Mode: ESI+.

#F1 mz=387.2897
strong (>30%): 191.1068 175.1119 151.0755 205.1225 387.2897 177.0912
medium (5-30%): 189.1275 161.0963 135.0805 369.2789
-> Best ion formula, uncertain: C25H39O3+. RT = 6.1 min.
Annotated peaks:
- 135.0805 C9H11O+
- 151.0755 C9H11O2+
- 161.0963 C11H13O+
- 175.1119 C12H15O+
- 177.0912 C11H13O2+
- 189.1275 C13H17O+
- 191.1068 C12H15O2+
- 205.1225 C13H17O2+
- 369.2789 C25H37O2+ (H2O lost)
- 387.2897 precursor

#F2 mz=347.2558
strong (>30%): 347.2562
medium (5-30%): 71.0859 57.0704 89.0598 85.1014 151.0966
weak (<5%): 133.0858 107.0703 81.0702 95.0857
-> Composition C20H36NaO3+; not identified further. This ion alone may not settle the call. RT = 6.1 min.
Annotated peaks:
- 57.0704 C4H9+
- 71.0859 C5H11+
- 81.0702 C6H9+
- 85.1014 C6H13+
- 95.0857 C7H11+
- 107.0703 C4H11O3+
- 347.2562 precursor

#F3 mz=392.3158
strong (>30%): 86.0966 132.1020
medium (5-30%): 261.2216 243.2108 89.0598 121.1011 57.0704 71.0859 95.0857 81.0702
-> C24H42NO3+; most likely C24H41NO3 as [M+H]+. No structure assigned. Likely class: Carboxylic acids and derivatives. RT = 6.2 min.
Annotated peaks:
- 57.0704 C4H9+
- 71.0859 C5H11+
- 81.0702 C6H9+
- 86.0966 C5H12N+
- 95.0857 C7H11+
- 121.1011 C9H13+
- 132.1020 C6H14NO2+
- 243.2108 C18H27+
- 261.2216 C18H29O+

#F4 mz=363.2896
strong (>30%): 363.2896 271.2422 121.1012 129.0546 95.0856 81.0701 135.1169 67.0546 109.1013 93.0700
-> Composition C23H39O3+; not identified further. Likely class: Glycerolipids. RT = 6.2 min.
Annotated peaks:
- 67.0546 C5H7+
- 81.0701 C6H9+
- 93.0700 C7H9+
- 95.0856 C7H11+
- 109.1013 C8H13+
- 121.1012 C9H13+
- 129.0546 C6H9O3+
- 135.1169 C10H15+
- 271.2422 C20H31+ (C3H8O3 lost)
- 363.2896 precursor

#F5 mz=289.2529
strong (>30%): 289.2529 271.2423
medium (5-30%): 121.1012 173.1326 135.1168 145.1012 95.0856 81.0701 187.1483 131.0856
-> Composition C20H33O+; not identified further. Likely class: Fatty Acyls. RT = 6.3 min.
Annotated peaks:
- 81.0701 C6H9+
- 95.0856 C7H11+
- 121.1012 C9H13+
- 131.0856 C10H11+
- 135.1168 C10H15+
- 145.1012 C11H13+
- 173.1326 C13H17+
- 187.1483 C14H19+
- 271.2423 C20H31+ (H2O lost)
- 289.2529 precursor

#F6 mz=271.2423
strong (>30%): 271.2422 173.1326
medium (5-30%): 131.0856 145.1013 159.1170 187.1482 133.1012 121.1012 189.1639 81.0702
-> Composition C20H31+; not identified further. May be an in-source fragment of F4. RT = 6.3 min.
Annotated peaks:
- 81.0702 C6H9+
- 121.1012 C9H13+
- 131.0856 C10H11+
- 133.1012 C10H13+
- 145.1013 C11H13+
- 159.1170 C12H15+
- 173.1326 C13H17+ (C7H14 lost)
- 187.1482 C14H19+ (C6H12 lost)
- 189.1639 C14H21+ (C6H10 lost)
- 271.2422 precursor

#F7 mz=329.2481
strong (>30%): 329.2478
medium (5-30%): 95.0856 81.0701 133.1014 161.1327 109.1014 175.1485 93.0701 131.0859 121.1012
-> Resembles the [M+H-H2O]+ spectrum of FA 20:4;O (m/z 303.2319); the precursor differs by +C2H2. That gives C22H33O2+. Suggests C2H2 more (two carbons and a double bond). The formula is firmer than the structure. RT = 6.3 min.
Annotated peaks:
- 81.0701 C6H9+
- 93.0701 C7H9+
- 95.0856 C7H11+
- 109.1014 C8H13+
- 121.1012 C9H13+
- 131.0859 C10H11+
- 133.1014 C10H13+
- 161.1327 C12H17+
- 175.1485 C13H19+
- 329.2478 precursor

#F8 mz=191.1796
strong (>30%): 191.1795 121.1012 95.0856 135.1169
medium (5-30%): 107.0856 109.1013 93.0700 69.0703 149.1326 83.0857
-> Composition C14H23+; not identified further. RT = 6.3 min.
Annotated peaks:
- 69.0703 C5H9+
- 83.0857 C6H11+
- 93.0700 C7H9+ (C7H14 lost)
- 95.0856 C7H11+ (C7H12 lost)
- 107.0856 C8H11+ (C6H12 lost)
- 109.1013 C8H13+ (C6H10 lost)
- 121.1012 C9H13+ (C5H10 lost)
- 135.1169 C10H15+ (C4H8 lost)
- 149.1326 C11H17+ (C3H6 lost)
- 191.1795 precursor

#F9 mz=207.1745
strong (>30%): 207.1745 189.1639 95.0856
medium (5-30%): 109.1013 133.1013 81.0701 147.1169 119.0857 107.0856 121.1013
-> Composition C14H23O+; not identified further. RT = 6.4 min.
Annotated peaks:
- 81.0701 C6H9+
- 95.0856 C7H11+
- 107.0856 C8H11+
- 109.1013 C8H13+ (C6H10O lost)
- 119.0857 C9H11+ (C5H12O lost)
- 121.1013 C9H13+ (C5H10O lost)
- 133.1013 C10H13+ (C4H10O lost)
- 147.1169 C11H15+ (C3H8O lost)
- 189.1639 C14H21+ (H2O lost)
- 207.1745 precursor

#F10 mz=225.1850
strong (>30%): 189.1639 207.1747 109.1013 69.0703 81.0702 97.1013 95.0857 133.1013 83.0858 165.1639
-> Level 3: related to the [M+H-H2O]+ ion of 12-Hydroxy lauric acid, O=C(O)CCCCCCCCCCCO, with +C2H2 (+26.0157 Da). Ion formula C14H25O2+. Reads as C2H2 more (two carbons and a double bond). The scaffold is a hypothesis. RT = 6.4 min.
Annotated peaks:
- 69.0703 C5H9+
- 81.0702 C6H9+
- 83.0858 C6H11+
- 95.0857 C7H11+
- 97.1013 C7H13+
- 109.1013 C8H13+
- 165.1639 C12H21+ (C2H4O2 lost)
- 189.1639 C14H21+ (2 H2O lost)
- 207.1747 C14H23O+ (H2O lost)

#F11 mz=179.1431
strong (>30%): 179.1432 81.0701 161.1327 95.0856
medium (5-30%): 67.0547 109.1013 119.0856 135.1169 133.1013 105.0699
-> Composition C12H19O+; not identified further. RT = 6.5 min.
Annotated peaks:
- 67.0547 C5H7+
- 81.0701 C6H9+ (C6H10O lost)
- 95.0856 C7H11+ (C5H8O lost)
- 105.0699 C8H9+ (C4H10O lost)
- 109.1013 C8H13+ (C4H6O lost)
- 119.0856 C9H11+ (C3H8O lost)
- 133.1013 C10H13+ (C2H6O lost)
- 135.1169 C10H15+ (C2H4O lost)
- 161.1327 C12H17+ (H2O lost)
- 179.1432 precursor

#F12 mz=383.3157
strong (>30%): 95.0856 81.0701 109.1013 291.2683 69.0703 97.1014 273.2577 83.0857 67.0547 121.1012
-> Composition C23H43O4+; not identified further. Likely class: Glycerolipids. Possibly formed in the source. RT = 6.5 min.
Annotated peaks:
- 67.0547 C5H7+
- 69.0703 C5H9+
- 81.0701 C6H9+
- 83.0857 C6H11+
- 95.0856 C7H11+
- 97.1014 C7H13+
- 109.1013 C8H13+
- 121.1012 C9H13+
- 273.2577 C20H33+
- 291.2683 C20H35O+ (C3H8O3 lost)

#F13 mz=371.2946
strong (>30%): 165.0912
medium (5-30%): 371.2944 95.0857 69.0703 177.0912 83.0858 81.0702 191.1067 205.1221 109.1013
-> Composition C25H39O2+; not identified further. RT = 6.6 min.
Annotated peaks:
- 69.0703 C5H9+
- 81.0702 C6H9+
- 83.0858 C6H11+
- 95.0857 C7H11+
- 109.1013 C8H13+
- 165.0912 C10H13O2+
- 177.0912 C11H13O2+
- 191.1067 C12H15O2+
- 205.1221 C13H17O2+
- 371.2944 precursor

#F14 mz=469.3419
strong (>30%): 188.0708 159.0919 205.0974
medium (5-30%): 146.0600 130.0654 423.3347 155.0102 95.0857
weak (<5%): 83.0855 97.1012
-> C29H45N2O3+; most likely C29H44N2O3 as [M+H]+. No structure assigned. Likely class: Carboxylic acids and derivatives. RT = 6.6 min.
Annotated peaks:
- 83.0855 C6H11+
- 95.0857 C7H11+
- 97.1012 C7H13+
- 130.0654 C9H8N+
- 146.0600 C9H8NO+
- 159.0919 C10H11N2+
- 188.0708 C11H10NO2+
- 205.0974 C11H13N2O2+

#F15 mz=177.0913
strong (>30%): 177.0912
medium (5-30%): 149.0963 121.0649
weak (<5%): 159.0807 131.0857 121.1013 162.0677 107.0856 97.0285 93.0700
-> Composition C11H13O2+; not identified further. RT = 6.6 min.
Annotated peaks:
- 93.0700 C7H9+ (C4H4O2 lost)
- 97.0285 C5H5O2+ (C6H8 lost)
- 107.0856 C8H11+ (C3H2O2 lost)
- 121.0649 C8H9O+ (C3H4O lost)
- 121.1013 C9H13+ (C2O2 lost)
- 131.0857 C10H11+ (CH2O2 lost)
- 149.0963 C10H13O+ (CO lost)
- 159.0807 C11H11O+ (H2O lost)
- 162.0677 C10H10O2+•
- 177.0912 precursor

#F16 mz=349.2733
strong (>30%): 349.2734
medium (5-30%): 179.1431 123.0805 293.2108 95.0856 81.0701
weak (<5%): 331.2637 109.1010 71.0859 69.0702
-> Formula C22H36O3 ([M+H]+), rings plus double bonds: 5. No structure assigned. RT = 6.8 min.
Annotated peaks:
- 69.0702 C5H9+
- 71.0859 C5H11+
- 81.0701 C6H9+
- 95.0856 C7H11+
- 109.1010 C8H13+
- 123.0805 C8H11O+
- 179.1431 C12H19O+
- 293.2108 C18H29O3+ (C4H8 lost)
- 331.2637 C22H35O2+ (H2O lost)
- 349.2734 precursor

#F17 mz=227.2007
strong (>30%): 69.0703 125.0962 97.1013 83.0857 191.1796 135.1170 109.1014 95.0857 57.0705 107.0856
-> Composition C14H27O2+; not identified further. RT = 6.8 min.
Annotated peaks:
- 57.0705 C4H9+
- 69.0703 C5H9+
- 83.0857 C6H11+
- 95.0857 C7H11+
- 97.1013 C7H13+
- 107.0856 C8H11+
- 109.1014 C8H13+
- 125.0962 C8H13O+
- 191.1796 C14H23+ (2 H2O lost)

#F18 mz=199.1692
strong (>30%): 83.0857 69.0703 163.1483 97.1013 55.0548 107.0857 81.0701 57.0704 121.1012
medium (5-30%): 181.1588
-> Composition C12H23O2+; not identified further. RT = 6.8 min.
Annotated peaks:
- 55.0548 C4H7+
- 57.0704 C4H9+
- 69.0703 C5H9+
- 81.0701 C6H9+
- 83.0857 C6H11+
- 97.1013 C7H13+
- 107.0857 C8H11+ (C4H12O2 lost)
- 121.1012 C9H13+ (C3H10O2 lost)
- 163.1483 C12H19+ (2 H2O lost)
- 181.1588 C12H21O+ (H2O lost)
Structure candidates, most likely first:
- 5-Dodecanolide, CCCCCCCC1CCCC(=O)O1 as [M+H]+ (0.30)
- 3-hydroxylauric acid, CCCCCCCCCC(O)CC(=O)O as [M+H-H2O]+ (0.03)
- something else (0.67)

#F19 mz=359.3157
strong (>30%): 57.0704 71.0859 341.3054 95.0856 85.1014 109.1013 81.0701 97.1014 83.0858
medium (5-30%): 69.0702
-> C21H42O4, seen as [M+H]+: MG 18:0. (monoacylglycerol). RT = 6.8 min.
Annotated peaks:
- 57.0704 C4H9+
- 69.0702 C5H9+
- 71.0859 C5H11+
- 81.0701 C6H9+
- 83.0858 C6H11+
- 85.1014 C6H13+
- 95.0856 C7H11+
- 97.1014 C7H13+
- 109.1013 C8H13+
- 341.3054 C21H41O3+ (H2O lost)

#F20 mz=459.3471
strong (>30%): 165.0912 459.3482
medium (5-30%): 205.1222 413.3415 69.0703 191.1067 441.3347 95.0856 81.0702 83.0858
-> Composition C29H47O4+; not identified further. Likely class: Prenol lipids. RT = 6.8 min.
Annotated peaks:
- 69.0703 C5H9+
- 81.0702 C6H9+
- 83.0858 C6H11+
- 95.0856 C7H11+
- 165.0912 C10H13O2+
- 191.1067 C12H15O2+
- 205.1222 C13H17O2+
- 413.3415 C28H45O2+ (CH2O2 lost)
- 459.3482 precursor

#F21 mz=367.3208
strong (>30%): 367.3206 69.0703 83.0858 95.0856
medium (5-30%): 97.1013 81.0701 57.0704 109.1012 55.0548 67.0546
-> Composition C23H43O3+; not identified further. Likely class: Glycerolipids. RT = 6.8 min.
Annotated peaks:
- 55.0548 C4H7+
- 57.0704 C4H9+
- 67.0546 C5H7+
- 69.0703 C5H9+
- 81.0701 C6H9+
- 83.0858 C6H11+
- 95.0856 C7H11+
- 97.1013 C7H13+
- 109.1012 C8H13+
- 367.3206 precursor

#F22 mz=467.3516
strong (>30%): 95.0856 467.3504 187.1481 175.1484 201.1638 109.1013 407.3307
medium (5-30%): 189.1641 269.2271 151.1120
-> Level 3: related to the [M+H-H2O]+ ion of methyl betulonate, C=C(C)C1CCC2(C(=O)OC)CCC3(C)C(CCC4C5(C)CCC(=O)C(C)(C)C5CCC43C)C12, with +O (+15.9949 Da). That gives C31H47O3+. Reads as an extra oxygen (hydroxylated or oxidized form). Treat the relationship as a lead only. RT = 6.9 min.
Annotated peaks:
- 95.0856 C7H11+
- 109.1013 C8H13+
- 151.1120 C10H15O+
- 175.1484 C13H19+
- 187.1481 C14H19+
- 189.1641 C14H21+
- 201.1638 C15H21+
- 407.3307 C29H43O+ (C2H4O2 lost)
- 467.3504 precursor

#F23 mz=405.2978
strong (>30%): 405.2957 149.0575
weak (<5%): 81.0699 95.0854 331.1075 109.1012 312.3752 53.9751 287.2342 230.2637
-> C23H42NaO4+; most likely C23H42O4 as [M+Na]+. No structure assigned. RT = 7.1 min.
Annotated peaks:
- 149.0575 C7H10NaO2+
- 405.2957 precursor

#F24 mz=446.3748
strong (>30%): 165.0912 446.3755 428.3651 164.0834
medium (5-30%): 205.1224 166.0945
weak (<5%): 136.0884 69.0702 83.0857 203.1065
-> Formula only (level 4): C27H47N3O2, [M+H]+. RT = 7.1 min.
Annotated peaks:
- 164.0834 C10H12O2+•
- 165.0912 C10H13O2+
- 205.1224 C13H17O2+
- 428.3651 C27H46N3O+ (H2O lost)
- 446.3755 precursor

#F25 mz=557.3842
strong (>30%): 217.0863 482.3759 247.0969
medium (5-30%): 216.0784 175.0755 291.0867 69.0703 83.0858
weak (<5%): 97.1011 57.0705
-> Best ion formula, uncertain: C34H53O6+. RT = 7.1 min.
Annotated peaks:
- 69.0703 C5H9+
- 83.0858 C6H11+
- 97.1011 C7H13+
- 175.0755 C11H11O2+
- 216.0784 C13H12O3+•
- 217.0863 C13H13O3+
- 247.0969 C14H15O4+
- 291.0867 C15H15O6+
- 482.3759 C32H50O3+•

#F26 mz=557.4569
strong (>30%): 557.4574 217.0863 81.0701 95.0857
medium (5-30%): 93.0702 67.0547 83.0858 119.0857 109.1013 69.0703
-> Best ion formula, uncertain: C36H61O4+. RT = 7.2 min.
Annotated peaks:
- 67.0547 C5H7+
- 69.0703 C5H9+
- 81.0701 C6H9+
- 83.0858 C6H11+
- 93.0702 C7H9+
- 95.0857 C7H11+
- 109.1013 C8H13+
- 119.0857 C9H11+
- 217.0863 C13H13O3+
- 557.4574 precursor

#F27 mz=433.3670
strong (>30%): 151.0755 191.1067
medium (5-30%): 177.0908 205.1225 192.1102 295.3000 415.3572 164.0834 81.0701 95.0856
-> Best ion formula, uncertain: C28H49O3+. RT = 7.3 min.
Annotated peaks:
- 81.0701 C6H9+
- 95.0856 C7H11+
- 151.0755 C9H11O2+
- 164.0834 C10H12O2+•
- 177.0908 C11H13O2+
- 191.1067 C12H15O2+
- 205.1225 C13H17O2+
- 295.3000 C20H39O+
- 415.3572 C28H47O2+ (H2O lost)

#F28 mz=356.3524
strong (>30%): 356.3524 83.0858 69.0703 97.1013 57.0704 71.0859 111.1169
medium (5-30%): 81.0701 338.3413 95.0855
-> C22H46NO2+; most likely C22H45NO2 as [M+H]+. No structure assigned. Likely class: Fatty Acyls. RT = 7.4 min.
Annotated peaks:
- 57.0704 C4H9+
- 69.0703 C5H9+
- 71.0859 C5H11+
- 81.0701 C6H9+
- 83.0858 C6H11+
- 95.0855 C7H11+
- 97.1013 C7H13+
- 111.1169 C8H15+
- 338.3413 C22H44NO+ (H2O lost)
- 356.3524 precursor

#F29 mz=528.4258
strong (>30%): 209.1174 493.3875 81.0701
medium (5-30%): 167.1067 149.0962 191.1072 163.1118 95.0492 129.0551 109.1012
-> C30H58NO6+; most likely C30H54O6 as [M+NH4]+. No structure assigned. RT = 7.4 min.
Annotated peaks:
- 81.0701 C6H9+
- 95.0492 C6H7O+
- 109.1012 C8H13+
- 129.0551 C6H9O3+
- 149.0962 C10H13O+
- 163.1118 C11H15O+
- 167.1067 C10H15O2+
- 191.1072 C12H15O2+
- 209.1174 C12H17O3+

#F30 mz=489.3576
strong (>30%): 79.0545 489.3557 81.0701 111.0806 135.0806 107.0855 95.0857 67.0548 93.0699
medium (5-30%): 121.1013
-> Composition C30H49O5+; not identified further. RT = 7.5 min.
Annotated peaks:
- 67.0548 C5H7+
- 79.0545 C6H7+
- 81.0701 C6H9+
- 93.0699 C7H9+
- 95.0857 C7H11+
- 107.0855 C8H11+
- 111.0806 C7H11O+
- 121.1013 C9H13+
- 135.0806 C9H11O+
- 489.3557 precursor

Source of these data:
Organism or sample type: Homo sapiens
Acquired on: Q Exactive
Clinical group: Staphylococcus aureus device infection
Method: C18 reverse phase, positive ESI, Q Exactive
Time: day 3
Material: feces swab
Extract: ethanol-water (9:1)
Treatment: bacteriophage therapy with antibiotics
Dataset: Bacteriophage
Accession: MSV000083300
